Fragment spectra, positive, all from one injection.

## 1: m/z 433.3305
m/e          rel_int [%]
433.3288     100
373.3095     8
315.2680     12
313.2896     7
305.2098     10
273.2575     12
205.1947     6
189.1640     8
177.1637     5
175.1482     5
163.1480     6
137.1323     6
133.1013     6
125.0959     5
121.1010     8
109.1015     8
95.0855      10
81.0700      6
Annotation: Ion formula C27H45O4+; adduct and structure open. It comes off at 506 s.
Peaks:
433.3288 = precursor
373.3095 = C25H41O2+ (loss of C2H4O2)
315.2680 = C22H35O+
313.2896 = C23H37+
305.2098 = C19H29O3+
273.2575 = C20H33+
205.1947 = C15H25+
189.1640 = C14H21+
177.1637 = C13H21+
175.1482 = C13H19+
163.1480 = C12H19+
137.1323 = C10H17+
125.0959 = C8H13O+
109.1015 = C8H13+
95.0855 = C7H11+
81.0700 = C6H9+

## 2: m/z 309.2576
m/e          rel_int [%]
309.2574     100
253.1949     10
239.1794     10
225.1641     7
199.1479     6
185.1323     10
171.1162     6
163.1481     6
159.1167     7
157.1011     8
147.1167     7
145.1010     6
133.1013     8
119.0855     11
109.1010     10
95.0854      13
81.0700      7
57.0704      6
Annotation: Ion formula C23H33+; adduct and structure open. It comes off at 507 s.
Peaks:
309.2574 = precursor
253.1949 = C19H25+ (loss of C4H8)
239.1794 = C18H23+ (loss of C5H10)
225.1641 = C17H21+ (loss of C6H12)
199.1479 = C15H19+
185.1323 = C14H17+
171.1162 = C13H15+
163.1481 = C12H19+
159.1167 = C12H15+
157.1011 = C12H13+
147.1167 = C11H15+
145.1010 = C11H13+
119.0855 = C9H11+
109.1010 = C8H13+
95.0854 = C7H11+
81.0700 = C6H9+
57.0704 = C4H9+

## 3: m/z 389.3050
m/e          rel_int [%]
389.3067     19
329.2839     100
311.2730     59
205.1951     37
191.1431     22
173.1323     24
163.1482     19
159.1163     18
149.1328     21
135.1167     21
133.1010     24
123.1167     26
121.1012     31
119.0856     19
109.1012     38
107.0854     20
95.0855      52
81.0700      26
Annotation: Ion C25H41O3+, likely [M+H]+ of C25H40O3; structure open. It comes off at 507 s.
Peaks:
389.3067 = precursor
329.2839 = C23H37O+ (loss of C2H4O2)
311.2730 = C23H35+ (loss of C2H6O3)
205.1951 = C15H25+
191.1431 = C13H19O+
173.1323 = C13H17+
163.1482 = C12H19+
159.1163 = C12H15+
149.1328 = C11H17+
119.0856 = C9H11+
109.1012 = C8H13+
107.0854 = C8H11+
95.0855 = C7H11+
81.0700 = C6H9+

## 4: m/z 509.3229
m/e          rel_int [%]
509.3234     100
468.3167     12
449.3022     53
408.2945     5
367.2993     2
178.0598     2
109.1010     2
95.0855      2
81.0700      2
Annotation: Ion C30H46NaO5+, likely [M+Na]+ of C30H46O5; structure open. It comes off at 508 s.
Structure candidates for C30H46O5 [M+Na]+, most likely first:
0.19 CCC1(C)CCCC2(C)C1CCC1(C)C3CC(OC(C)=O)C(C(C)=O)=CC3(C)C(OC(C)=O)CC21
0.03 CC(=O)OC1CC2C3(C)CCC4C(C)(C)CCCC4(C)C3CC(O)C2(C)C2C1=CCC2OC(C)=O
0.78 none of these
Peaks:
509.3234 = precursor
449.3022 = C28H42NaO3+ (loss of C2H4O2)

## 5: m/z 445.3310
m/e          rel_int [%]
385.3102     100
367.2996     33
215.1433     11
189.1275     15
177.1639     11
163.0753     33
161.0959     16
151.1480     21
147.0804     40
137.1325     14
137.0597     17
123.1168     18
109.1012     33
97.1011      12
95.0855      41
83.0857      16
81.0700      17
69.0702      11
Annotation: Ion formula C28H45O4+; adduct and structure open. It comes off at 509 s.
Peaks:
385.3102 = C26H41O2+ (loss of C2H4O2)
367.2996 = C26H39O+ (loss of C2H6O3)
215.1433 = C15H19O+
189.1275 = C13H17O+
177.1639 = C13H21+
163.0753 = C10H11O2+
161.0959 = C11H13O+
151.1480 = C11H19+
147.0804 = C10H11O+
137.1325 = C10H17+
137.0597 = C8H9O2+
109.1012 = C8H13+
97.1011 = C7H13+
95.0855 = C7H11+
83.0857 = C6H11+
81.0700 = C6H9+
69.0702 = C5H9+

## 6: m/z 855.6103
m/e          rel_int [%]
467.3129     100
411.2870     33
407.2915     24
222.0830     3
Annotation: Unassigned. It comes off at 510 s.

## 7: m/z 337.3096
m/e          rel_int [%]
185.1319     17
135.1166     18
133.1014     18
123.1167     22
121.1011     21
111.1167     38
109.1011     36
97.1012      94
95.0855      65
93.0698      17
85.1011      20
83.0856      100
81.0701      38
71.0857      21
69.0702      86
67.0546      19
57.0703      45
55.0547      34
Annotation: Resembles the [M+H]+ spectrum of FA 22:1 (m/z 339.3258); the precursor differs by -H2. Ion C22H41O2+, neutral C22H40O2. Probably two fewer hydrogens (one more ring or double bond); the site is not known. The formula is firmer than the structure. It comes off at 510 s.
Peaks:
111.1167 = C8H15+
109.1011 = C8H13+
97.1012 = C7H13+
95.0855 = C7H11+
93.0698 = C7H9+
85.1011 = C6H13+
83.0856 = C6H11+
81.0701 = C6H9+
71.0857 = C5H11+
69.0702 = C5H9+
67.0546 = C5H7+
57.0703 = C4H9+
55.0547 = C4H7+

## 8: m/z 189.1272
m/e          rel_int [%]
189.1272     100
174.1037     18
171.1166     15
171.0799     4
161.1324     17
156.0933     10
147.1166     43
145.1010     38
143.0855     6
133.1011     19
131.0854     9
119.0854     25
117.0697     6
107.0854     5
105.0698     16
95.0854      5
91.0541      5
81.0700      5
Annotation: Ion formula C13H17O+; adduct and structure open. It comes off at 511 s.
Peaks:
189.1272 = precursor
174.1037 = C12H14O+•
171.1166 = C13H15+ (loss of H2O)
161.1324 = C12H17+ (loss of CO)
156.0933 = C12H12+•
147.1166 = C11H15+ (loss of C2H2O)
145.1010 = C11H13+ (loss of C2H4O)
143.0855 = C11H11+ (loss of C2H6O)
131.0854 = C10H11+ (loss of C3H6O)
119.0854 = C9H11+ (loss of C4H6O)
117.0697 = C9H9+ (loss of C4H8O)
107.0854 = C8H11+ (loss of C5H6O)
105.0698 = C8H9+ (loss of C5H8O)
95.0854 = C7H11+ (loss of C6H6O)
91.0541 = C7H7+ (loss of C6H10O)
81.0700 = C6H9+

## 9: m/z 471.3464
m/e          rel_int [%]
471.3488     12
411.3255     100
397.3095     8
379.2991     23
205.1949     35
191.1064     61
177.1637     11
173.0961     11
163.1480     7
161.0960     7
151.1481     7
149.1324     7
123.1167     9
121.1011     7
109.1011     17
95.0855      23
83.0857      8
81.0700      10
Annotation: Ion formula C30H47O4+; adduct and structure open. It comes off at 512 s.
Peaks:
471.3488 = precursor
411.3255 = C28H43O2+ (loss of C2H4O2)
397.3095 = C27H41O2+ (loss of C3H6O2)
379.2991 = C27H39O+ (loss of C3H8O3)
205.1949 = C15H25+
191.1064 = C12H15O2+
177.1637 = C13H21+
173.0961 = C12H13O+
163.1480 = C12H19+
161.0960 = C11H13O+
151.1481 = C11H19+
149.1324 = C11H17+
109.1011 = C8H13+
95.0855 = C7H11+
83.0857 = C6H11+
81.0700 = C6H9+

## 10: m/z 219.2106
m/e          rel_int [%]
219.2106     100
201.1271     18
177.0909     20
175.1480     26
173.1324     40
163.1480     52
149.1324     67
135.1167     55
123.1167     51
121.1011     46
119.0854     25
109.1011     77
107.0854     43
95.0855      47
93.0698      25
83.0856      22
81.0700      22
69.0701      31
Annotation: Ion formula C16H27+; adduct and structure open. It comes off at 515 s.
Peaks:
219.2106 = precursor
175.1480 = C13H19+ (loss of C3H8)
163.1480 = C12H19+ (loss of C4H8)
149.1324 = C11H17+ (loss of C5H10)
119.0854 = C9H11+
109.1011 = C8H13+
107.0854 = C8H11+
95.0855 = C7H11+
93.0698 = C7H9+
83.0856 = C6H11+
81.0700 = C6H9+
69.0701 = C5H9+

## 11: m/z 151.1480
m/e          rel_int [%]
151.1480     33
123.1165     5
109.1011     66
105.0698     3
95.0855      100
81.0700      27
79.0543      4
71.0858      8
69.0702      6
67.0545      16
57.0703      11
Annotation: Ion formula C11H19+; adduct and structure open. It comes off at 517 s.
Peaks:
151.1480 = precursor
109.1011 = C8H13+ (loss of C3H6)
95.0855 = C7H11+ (loss of C4H8)
81.0700 = C6H9+ (loss of C5H10)
79.0543 = C6H7+ (loss of C5H12)
71.0858 = C5H11+ (loss of C6H8)
69.0702 = C5H9+ (loss of C6H10)
67.0545 = C5H7+ (loss of C6H12)
57.0703 = C4H9+ (loss of C7H10)

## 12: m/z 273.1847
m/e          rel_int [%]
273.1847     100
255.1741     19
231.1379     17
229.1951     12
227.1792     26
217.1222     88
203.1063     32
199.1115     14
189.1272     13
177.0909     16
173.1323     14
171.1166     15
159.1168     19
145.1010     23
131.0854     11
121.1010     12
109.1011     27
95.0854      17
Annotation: Ion formula C18H25O2+; adduct and structure open. It comes off at 517 s.
Peaks:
273.1847 = precursor
255.1741 = C18H23O+ (loss of H2O)
231.1379 = C15H19O2+ (loss of C3H6)
229.1951 = C17H25+ (loss of CO2)
227.1792 = C17H23+ (loss of CH2O2)
217.1222 = C14H17O2+ (loss of C4H8)
203.1063 = C13H15O2+ (loss of C5H10)
199.1115 = C14H15O+ (loss of C4H10O)
189.1272 = C13H17O+ (loss of C5H8O)
177.0909 = C11H13O2+ (loss of C7H12)
173.1323 = C13H17+
171.1166 = C13H15+
159.1168 = C12H15+
145.1010 = C11H13+
131.0854 = C10H11+
109.1011 = C8H13+
95.0854 = C7H11+

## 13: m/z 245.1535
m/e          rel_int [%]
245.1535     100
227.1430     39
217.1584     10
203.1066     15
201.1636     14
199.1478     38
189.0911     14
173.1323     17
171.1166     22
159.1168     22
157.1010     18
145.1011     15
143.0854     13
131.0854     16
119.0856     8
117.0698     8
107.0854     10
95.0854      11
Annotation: Ion formula C16H21O2+; adduct and structure open. It comes off at 518 s.
Peaks:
245.1535 = precursor
227.1430 = C16H19O+ (loss of H2O)
217.1584 = C15H21O+ (loss of CO)
203.1066 = C13H15O2+ (loss of C3H6)
201.1636 = C15H21+ (loss of CO2)
199.1478 = C15H19+ (loss of CH2O2)
189.0911 = C12H13O2+ (loss of C4H8)
173.1323 = C13H17+ (loss of C3H4O2)
171.1166 = C13H15+ (loss of C3H6O2)
159.1168 = C12H15+ (loss of C4H6O2)
157.1010 = C12H13+ (loss of C4H8O2)
145.1011 = C11H13+
143.0854 = C11H11+
131.0854 = C10H11+
119.0856 = C9H11+
117.0698 = C9H9+
107.0854 = C8H11+
95.0854 = C7H11+

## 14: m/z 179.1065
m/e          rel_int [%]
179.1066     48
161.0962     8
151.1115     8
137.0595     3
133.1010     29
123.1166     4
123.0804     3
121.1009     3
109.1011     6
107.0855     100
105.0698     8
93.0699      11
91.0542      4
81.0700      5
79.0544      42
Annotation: Ion formula C11H15O2+; adduct and structure open. It comes off at 518 s.
Peaks:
179.1066 = precursor
161.0962 = C11H13O+ (loss of H2O)
151.1115 = C10H15O+ (loss of CO)
109.1011 = C8H13+ (loss of C3H2O2)
107.0855 = C8H11+ (loss of C3H4O2)
105.0698 = C8H9+ (loss of C3H6O2)
93.0699 = C7H9+ (loss of C4H6O2)
91.0542 = C7H7+ (loss of C4H8O2)
81.0700 = C6H9+ (loss of C5H6O2)
79.0544 = C6H7+

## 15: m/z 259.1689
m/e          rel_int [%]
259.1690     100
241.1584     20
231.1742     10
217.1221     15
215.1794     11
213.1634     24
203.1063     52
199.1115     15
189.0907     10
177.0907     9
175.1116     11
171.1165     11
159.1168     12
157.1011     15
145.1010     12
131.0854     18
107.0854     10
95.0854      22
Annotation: Ion formula C17H23O2+; adduct and structure open. It comes off at 519 s.
Peaks:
259.1690 = precursor
241.1584 = C17H21O+ (loss of H2O)
231.1742 = C16H23O+ (loss of CO)
217.1221 = C14H17O2+ (loss of C3H6)
215.1794 = C16H23+ (loss of CO2)
213.1634 = C16H21+ (loss of CH2O2)
203.1063 = C13H15O2+ (loss of C4H8)
199.1115 = C14H15O+ (loss of C3H8O)
189.0907 = C12H13O2+ (loss of C5H10)
177.0907 = C11H13O2+ (loss of C6H10)
175.1116 = C12H15O+ (loss of C5H8O)
171.1165 = C13H15+ (loss of C4H8O2)
159.1168 = C12H15+
157.1011 = C12H13+
145.1010 = C11H13+
131.0854 = C10H11+
107.0854 = C8H11+
95.0854 = C7H11+

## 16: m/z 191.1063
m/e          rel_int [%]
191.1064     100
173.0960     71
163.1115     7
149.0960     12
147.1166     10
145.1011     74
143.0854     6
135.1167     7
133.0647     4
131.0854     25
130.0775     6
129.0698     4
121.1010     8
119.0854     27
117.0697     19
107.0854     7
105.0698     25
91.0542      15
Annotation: Ion formula C12H15O2+; adduct and structure open. It comes off at 519 s.
Peaks:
191.1064 = precursor
173.0960 = C12H13O+ (loss of H2O)
163.1115 = C11H15O+ (loss of CO)
149.0960 = C10H13O+ (loss of C2H2O)
147.1166 = C11H15+ (loss of CO2)
145.1011 = C11H13+ (loss of CH2O2)
143.0854 = C11H11+ (loss of CH4O2)
133.0647 = C9H9O+ (loss of C3H6O)
131.0854 = C10H11+ (loss of C2H4O2)
129.0698 = C10H9+ (loss of C2H6O2)
119.0854 = C9H11+ (loss of C3H4O2)
117.0697 = C9H9+ (loss of C3H6O2)
107.0854 = C8H11+ (loss of C4H4O2)
105.0698 = C8H9+ (loss of C4H6O2)
91.0542 = C7H7+

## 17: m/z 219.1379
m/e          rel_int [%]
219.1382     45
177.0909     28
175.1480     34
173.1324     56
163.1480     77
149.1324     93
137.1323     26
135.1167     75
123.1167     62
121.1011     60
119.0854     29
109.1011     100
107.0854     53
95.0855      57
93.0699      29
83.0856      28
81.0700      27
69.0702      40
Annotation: Ion formula C14H19O2+; adduct and structure open. It comes off at 520 s.
Peaks:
219.1382 = precursor
177.0909 = C11H13O2+ (loss of C3H6)
175.1480 = C13H19+ (loss of CO2)
173.1324 = C13H17+ (loss of CH2O2)
163.1480 = C12H19+ (loss of C2O2)
149.1324 = C11H17+ (loss of C3H2O2)
137.1323 = C10H17+ (loss of C4H2O2)
119.0854 = C9H11+
109.1011 = C8H13+
107.0854 = C8H11+
95.0855 = C7H11+
93.0699 = C7H9+
83.0856 = C6H11+
81.0700 = C6H9+
69.0702 = C5H9+

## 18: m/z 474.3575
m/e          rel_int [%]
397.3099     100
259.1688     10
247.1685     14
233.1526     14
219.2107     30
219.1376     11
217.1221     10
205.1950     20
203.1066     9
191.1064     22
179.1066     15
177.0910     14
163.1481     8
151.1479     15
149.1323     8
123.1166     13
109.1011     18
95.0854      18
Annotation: Ion formula C29H48NO4+; adduct and structure open. Class: Prenol lipids. It comes off at 521 s.
Peaks:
397.3099 = C27H41O2+ (loss of C2H7NO2)
259.1688 = C17H23O2+
247.1685 = C16H23O2+
233.1526 = C15H21O2+
219.2107 = C16H27+
219.1376 = C14H19O2+
217.1221 = C14H17O2+
205.1950 = C15H25+
203.1066 = C13H15O2+
191.1064 = C12H15O2+
179.1066 = C11H15O2+
177.0910 = C11H13O2+
163.1481 = C12H19+
151.1479 = C11H19+
149.1323 = C11H17+
109.1011 = C8H13+
95.0854 = C7H11+

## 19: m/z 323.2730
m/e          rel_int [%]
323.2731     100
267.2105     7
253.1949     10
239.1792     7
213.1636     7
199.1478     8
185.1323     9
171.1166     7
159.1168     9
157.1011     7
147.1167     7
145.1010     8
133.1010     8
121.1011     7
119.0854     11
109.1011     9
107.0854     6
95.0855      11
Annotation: Ion formula C24H35+; adduct and structure open. It comes off at 522 s.
Peaks:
323.2731 = precursor
267.2105 = C20H27+ (loss of C4H8)
253.1949 = C19H25+ (loss of C5H10)
239.1792 = C18H23+ (loss of C6H12)
213.1636 = C16H21+
199.1478 = C15H19+
185.1323 = C14H17+
171.1166 = C13H15+
159.1168 = C12H15+
157.1011 = C12H13+
147.1167 = C11H15+
145.1010 = C11H13+
119.0854 = C9H11+
109.1011 = C8H13+
107.0854 = C8H11+
95.0855 = C7H11+

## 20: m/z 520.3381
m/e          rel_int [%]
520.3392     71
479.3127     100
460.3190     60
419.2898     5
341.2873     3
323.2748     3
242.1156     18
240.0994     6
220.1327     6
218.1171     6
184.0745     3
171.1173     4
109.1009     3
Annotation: Unknown. It comes off at 523 s.

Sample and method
Source given for the study: environmental samples
MS platform: Q Exactive
Method: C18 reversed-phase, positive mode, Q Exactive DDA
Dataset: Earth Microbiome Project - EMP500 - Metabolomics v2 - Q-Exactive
